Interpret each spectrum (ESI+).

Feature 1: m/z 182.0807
++++, over 60%: 136.0754 [C8H10NO+]. +++, 25 to 60%: 91.0543 [C7H7+]	119.0489 [C8H7O+]	123.0441 [C7H7O2+]. ++, 5 to 25%: 63.9647	76.9109	95.0489 [C6H7O+]	120.1254	147.0443 [C9H7O2+]	165.0550 [C9H9O3+].
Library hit: Tyrosine; C9H11NO3; [M+H]+; NC(Cc1ccc(O)cc1)C(=O)O. Regioisomers cannot be ruled out by MS2. (Organic acids and derivatives > Carboxylic acids and derivatives). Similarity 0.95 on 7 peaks. It comes off at 7.6 min. Energy setting: 50.

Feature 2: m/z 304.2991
++++, over 60%: 91.0541 [C7H7+]. +++, 25 to 60%: 58.0650 [C3H8N+]	304.2994 [C21H38N+ (precursor)]. ++, 5 to 25%: 212.2366 [C14H30N+]. +, up to 5%: 106.0797	238.8213.
Ion formula C21H38N+; adduct and structure open. Likely class: Benzene and substituted derivatives. (p = 1.00). It comes off at 7.6 min. Energy setting: 50.

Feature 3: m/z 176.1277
++++, over 60%: 60.0807 [C3H10N+]	117.0544 [C5H9O3+]	176.1281 [C8H18NO3+ (precursor)]. +++, 25 to 60%: 85.0283 [C4H5O2+]	89.0232 [C3H5O3+]. ++, 5 to 25%: 59.0490 [C3H7O+]	61.0285 [C2H5O2+]	71.0491 [C4H7O+]	89.0597 [C4H9O2+]. +, up to 5%: 43.0227	43.0250	57.0333 [C3H5O+]	97.9870	169.1296.
Ion formula C8H18NO3+; adduct and structure open. (p = 1.00). It comes off at 7.7 min. Energy setting: 50.

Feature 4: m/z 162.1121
++++, over 60%: 162.1128 [C7H16NO3+ (precursor)]. +++, 25 to 60%: 103.0390 [C4H7O3+]. ++, 5 to 25%: 43.0175 [C2H3O+]	60.0809 [C3H10N+].
Ion formula C7H16NO3+; adduct and structure open. (p = 1.00). It comes off at 7.7 min. Energy setting: 50.

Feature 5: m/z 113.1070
++++, over 60%: 113.1072 [C6H13N2+ (precursor)]. ++, 5 to 25%: 43.9152	66.9097	70.0652 [C4H8N+]	85.9796	93.9221	96.0811 [C6H10N+].
Ion formula C6H13N2+; adduct and structure open. (p = 0.99). It comes off at 7.7 min. Energy setting: 50.

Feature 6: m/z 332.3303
++++, over 60%: 91.0541 [C7H7+]	332.3308 [C23H42N+ (precursor)]. +++, 25 to 60%: 58.0651 [C3H8N+]. ++, 5 to 25%: 240.2684 [C16H34N+].
Benzyl-dimethyl-tetradecylammonium, CCCCCCCCCCCCCC[N+](C)(C)Cc1ccccc1 or a close isomer (C23H42N, [M]+). Likely class: Benzene and substituted derivatives. (p = 0.97). It comes off at 7.7 min. Energy setting: 50.
Structure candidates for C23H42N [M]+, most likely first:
Benzyl-dimethyl-tetradecylammonium, CCCCCCCCCCCCCC[N+](C)(C)Cc1ccccc1 (97%)
other (3%)

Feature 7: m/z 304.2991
++++, over 60%: 91.0541 [C7H7+]. +++, 25 to 60%: 58.0650 [C3H8N+]	212.2368 [C14H30N+]	304.2997 [C21H38N+ (precursor)]. +, up to 5%: 118.0012	161.0076	255.7984.
Benzododecinium, CCCCCCCCCCCC[N+](C)(C)Cc1ccccc1 or a close isomer (C21H38N, [M]+). Likely class: Benzene and substituted derivatives. (p = 0.97). It comes off at 7.7 min. Energy setting: 50.
Structure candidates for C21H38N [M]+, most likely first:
Benzododecinium, CCCCCCCCCCCC[N+](C)(C)Cc1ccccc1 (97%)
other (3%)

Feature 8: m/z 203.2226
++++, over 60%: 112.1118. +++, 25 to 60%: 84.0807 [C5H10N+]	129.1384 [C7H17N2+]. ++, 5 to 25%: 58.0651 [C3H8N+]	72.0807 [C4H10N+]. +, up to 5%: 122.1646	203.2233 [C10H27N4+ (precursor)].
[M+H]+ of Spermine (C10H26N4); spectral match. NCCCNCCCCNCCCN. (Organic nitrogen compounds > Organonitrogen compounds). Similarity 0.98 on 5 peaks. It comes off at 7.7 min. Energy setting: 50.

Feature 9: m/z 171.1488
++++, over 60%: 46.0654 [C2H8N+]	72.0443 [C3H6NO+]	89.0706 [C3H9N2O+]. +++, 25 to 60%: 58.0374	91.8726.
C9H19N2O+; most likely C9H18N2O as [M+H]+. No structure assigned. Likely class: Organic carbonic acids and derivatives. (p = 0.91). It comes off at 7.7 min. Energy setting: 50.
Structure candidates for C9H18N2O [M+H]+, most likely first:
3-Cyclohexyl-1,1-dimethylurea, CN(C)C(=O)NC1CCCCC1 (15%)
other (85%)

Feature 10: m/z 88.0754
++++, over 60%: 88.0757 [C4H10NO+ (precursor)]. +++, 25 to 60%: 43.0178 [C2H3O+]	70.0650 [C4H8N+]. ++, 5 to 25%: 75.0625.
Ion formula C4H10NO+; adduct and structure open. May be an in-source fragment. (p = 1.00). It comes off at 7.7 min. Energy setting: 50.

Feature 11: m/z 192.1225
++++, over 60%: 192.1231 [C8H18NO4+ (precursor)]. +++, 25 to 60%: 59.0489 [C3H7O+]	60.0808 [C3H10N+]	64.9698. ++, 5 to 25%: 87.0446 [C4H7O2+]	102.0920 [C5H12NO+].
Ion formula C8H18NO4+; adduct and structure open. (p = 1.00). It comes off at 7.7 min. Energy setting: 50.

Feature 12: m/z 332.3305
++++, over 60%: 91.0541 [C7H7+]	332.3308 [C23H42N+ (precursor)]. +++, 25 to 60%: 58.0650 [C3H8N+]. ++, 5 to 25%: 240.2685 [C16H34N+]. +, up to 5%: 57.0697.
Ion formula C23H42N+; adduct and structure open. Likely class: Benzene and substituted derivatives. (p = 1.00). It comes off at 7.8 min. Energy setting: 50.

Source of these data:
Source: Homo sapiens (uninfected)
MS platform: Thermo Orbitrap Exploris 240
Run details: material: red blood cells; health: uninfected; dose: 41 µM; time: 8 h; chromatography: HILIC; Atlantis Premier BEH Z-HILIC (100 x 2.1mm, 1.7um)
Study: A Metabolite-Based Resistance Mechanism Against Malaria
